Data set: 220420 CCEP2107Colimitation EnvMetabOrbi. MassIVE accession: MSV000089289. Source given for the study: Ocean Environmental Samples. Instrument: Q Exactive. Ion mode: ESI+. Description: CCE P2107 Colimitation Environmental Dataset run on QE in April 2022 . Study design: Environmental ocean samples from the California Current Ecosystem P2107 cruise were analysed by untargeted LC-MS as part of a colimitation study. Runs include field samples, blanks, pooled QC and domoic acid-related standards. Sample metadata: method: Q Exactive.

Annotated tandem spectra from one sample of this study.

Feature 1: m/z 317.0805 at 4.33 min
[200.0378, 100] "C8H10NO3S+"; [257.0593, 50] "C10H13N2O4S+ (C2H4O2 lost)"; [140.0166, 46] "C6H6NOS+"; [172.0428, 38] "C7H10NO2S+"; [228.0327, 22] "C9H10NO4S+ (C3H7NO2 lost)"; [285.0543, 12] "C11H13N2O5S+ (CH4O lost)"; [112.0217, 10] "C5H6NS+"; [225.0336, 5] "C9H9N2O3S+ (C3H8O3 lost)"; [197.0379, 5] "C8H9N2O2S+"; [282.1052, 4]
Call: Likely formula C12H16N2O6S ([M+H]+, ion C12H17N2O6S+). Class: Carboxylic acids and derivatives. Estimated probability 0.97.
Ranked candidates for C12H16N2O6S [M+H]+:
COC(=O)CNC(=O)C1CSC2(C(=O)OC)CCC(=O)N12 (in silico) 11%
none of these 89%

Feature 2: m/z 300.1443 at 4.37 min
[283.1173, 100] "C14H19O6+ (NH3 lost)"; [265.1078, 94] "C14H17O5+ (H2O + NH3 lost)"; [208.0969, 68] "C11H14NO3+ (C3H8O3 lost)"; [97.0285, 63] "C5H5O2+"; [237.1126, 58] "C13H17O4+ (CH5NO2 lost)"; [219.1021, 46] "C13H15O3+ (CH7NO3 lost)"; [300.1419, 43] "C14H22NO6+ precursor"; [205.0860, 37] "C12H13O3+ (C2H9NO3 lost)"; [268.1187, 37] "C13H18NO5+ (CH4O lost)"; [265.1441, 36]
Call: The ion is C14H22NO6+. Estimated probability 0.99.

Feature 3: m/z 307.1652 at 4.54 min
[275.1393, 100] "C15H19N2O3+ (CH4O lost)"; [247.1449, 45] "C14H19N2O2+ (C2H4O2 lost)"; [307.1652, 42] "C16H23N2O4+ precursor"; [262.1442, 22] "C15H20NO3+ (CH3NO lost)"; [150.0552, 20] "C8H8NO2+"; [257.1291, 18] "C15H17N2O2+ (CH6O2 lost)"; [154.0865, 17] "C8H12NO2+"; [122.0602, 15] "C7H8NO+"; [124.0758, 14] "C7H10NO+"; [202.1236, 12] "C13H16NO+"
Call: The ion is C16H23N2O4+. Estimated probability 0.98.

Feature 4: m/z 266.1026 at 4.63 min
[266.1026, 100] "C13H16NO5+ precursor"; [234.0757, 14] "C12H12NO4+ (CH4O lost)"; [248.1285, 10]; [248.0911, 9] "C13H14NO4+ (H2O lost)"; [206.0812, 8] "C11H12NO3+ (C2H4O2 lost)"; [234.1134, 7]; [206.1170, 6]; [83.0494, 6] "C5H7O+"; [143.0706, 5] "C7H11O3+"; [220.0971, 5] "C12H14NO3+ (CH2O2 lost)"
Call: The ion is C13H16NO5+. Estimated probability 1.00.

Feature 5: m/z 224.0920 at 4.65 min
[224.0926, 100] "C11H14NO4+ precursor"; [192.0657, 77] "C10H10NO3+ (CH4O lost)"; [164.1066, 52]; [206.1171, 50]; [164.0705, 43] "C9H10NO2+ (C2H4O2 lost)"; [196.0966, 43] "C10H14NO3+ (CO lost)"; [178.1223, 40]; [179.1069, 23]; [136.0756, 23] "C8H10NO+ (C3H4O3 lost)"; [207.1021, 22]
Call: The ion is C11H14NO4+. Estimated probability 0.94.

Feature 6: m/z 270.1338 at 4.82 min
[196.0970, 100] "C10H14NO3+ (C3H6O2 lost)"; [238.1077, 65] "C12H16NO4+ (CH4O lost)"; [270.1325, 23] "C13H20NO5+ precursor"; [154.0864, 15] "C8H12NO2+"; [124.0758, 14] "C7H10NO+"; [178.0862, 12] "C10H12NO2+ (C3H8O3 lost)"; [252.1233, 11] "C13H18NO4+ (H2O lost)"; [210.1126, 11] "C11H16NO3+ (C2H4O2 lost)"; [206.0813, 10] "C11H12NO3+ (C2H8O2 lost)"; [253.1070, 8] "C13H17O5+ (NH3 lost)"
Call: The ion is C13H20NO5+. Estimated probability 1.00.

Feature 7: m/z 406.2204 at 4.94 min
[89.0599, 100] "C4H9O2+"; [107.0260, 96] "C4H8ClO+"; [133.0861, 77] "C6H13O3+"; [151.0523, 74] "C6H12ClO2+"; [195.0787, 45] "C8H16ClO3+"; [389.1982, 44]; [406.2191, 31] "C16H37ClNO8+ precursor"; [177.1125, 17] "C8H17O4+"; [339.1074, 10]; [311.1129, 10]
Call: Likely formula C16H33ClO8 ([M+NH4]+, ion C16H37ClNO8+). Class: Organooxygen compounds. Estimated probability 0.96.
Ranked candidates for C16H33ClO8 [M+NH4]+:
OCCOCCOCCOCCOCCOCCOCCOCCCl 47%
none of these 53%

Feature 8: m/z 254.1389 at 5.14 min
[236.1284, 100] "C13H18NO3+ (H2O lost)"; [254.1389, 30] "C13H20NO4+ precursor"; [176.1071, 16] "C11H14NO+ (C2H6O3 lost)"; [162.0915, 16] "C10H12NO+ (C3H8O3 lost)"; [204.1021, 8] "C12H14NO2+ (CH6O2 lost)"; [138.0550, 8] "C7H8NO2+"; [222.1126, 5] "C12H16NO3+ (CH4O lost)"; [186.0915, 4] "C12H12NO+ (CH8O3 lost)"; [133.0648, 4]; [237.1121, 3]
Call: Likely formula C13H19NO4 ([M+H]+, ion C13H20NO4+). Estimated probability 0.98.

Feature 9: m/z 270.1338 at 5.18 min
[196.0971, 100] "C10H14NO3+ (C3H6O2 lost)"; [270.1336, 26] "C13H20NO5+ precursor"; [238.1076, 13] "C12H16NO4+ (CH4O lost)"; [136.0759, 11] "C8H10NO+"; [124.0759, 8] "C7H10NO+"; [154.0864, 8] "C8H12NO2+"; [252.1235, 6] "C13H18NO4+ (H2O lost)"; [210.1126, 5] "C11H16NO3+ (C2H4O2 lost)"; [253.1071, 4] "C13H17O5+ (NH3 lost)"; [164.0703, 4]
Call: The ion is C13H20NO5+. Estimated probability 1.00.

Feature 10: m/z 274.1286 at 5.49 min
[225.0759, 100] "C11H13O5+ (CH7NO lost)"; [193.0496, 79] "C10H9O4+ (C2H11NO2 lost)"; [257.1021, 45] "C12H17O6+ (NH3 lost)"; [207.0653, 32] "C11H11O4+ (CH9NO2 lost)"; [243.0865, 32] "C11H15O6+ (CH5N lost)"; [121.0649, 30] "C8H9O+"; [165.0548, 27] "C9H9O3+"; [149.0598, 16] "C9H9O2+"; [179.0704, 14] "C10H11O3+ (C2H9NO3 lost)"; [211.0602, 11] "C10H11O5+ (C2H9NO lost)"
Call: Likely formula C12H16O6 ([M+NH4]+, ion C12H20NO6+). Estimated probability 0.99.

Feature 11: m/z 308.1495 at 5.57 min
[258.1129, 100] "C15H16NO3+ (CH6O2 lost)"; [308.1491, 79] "C16H22NO5+ precursor"; [276.1231, 34] "C15H18NO4+ (CH4O lost)"; [150.0915, 33] "C9H12NO+"; [230.1177, 17] "C14H16NO2+ (C2H6O3 lost)"; [167.1069, 12] "C10H15O2+"; [149.0963, 11] "C10H13O+"; [202.1225, 10] "C13H16NO+"; [107.0857, 9] "C8H11+"; [290.1396, 8] "C16H20NO4+ (H2O lost)"
Call: Likely formula C16H21NO5 ([M+H]+, ion C16H22NO5+). Estimated probability 0.89.

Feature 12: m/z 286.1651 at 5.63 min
[165.0913, 100] "C10H13O2+"; [104.0707, 89] "C4H10NO2+"; [137.0963, 45] "C9H13O+"; [254.1389, 27] "C13H20NO4+ (CH4O lost)"; [269.1387, 23] "C14H21O5+ (NH3 lost)"; [286.1652, 23] "C14H24NO5+ precursor"; [251.1281, 23] "C14H19O4+ (H2O + NH3 lost)"; [268.1546, 15] "C14H22NO4+ (H2O lost)"; [139.0755, 13] "C8H11O2+"; [205.1224, 12] "C13H17O2+ (CH7NO3 lost)"
Call: The ion is C14H24NO5+. Estimated probability 0.99.
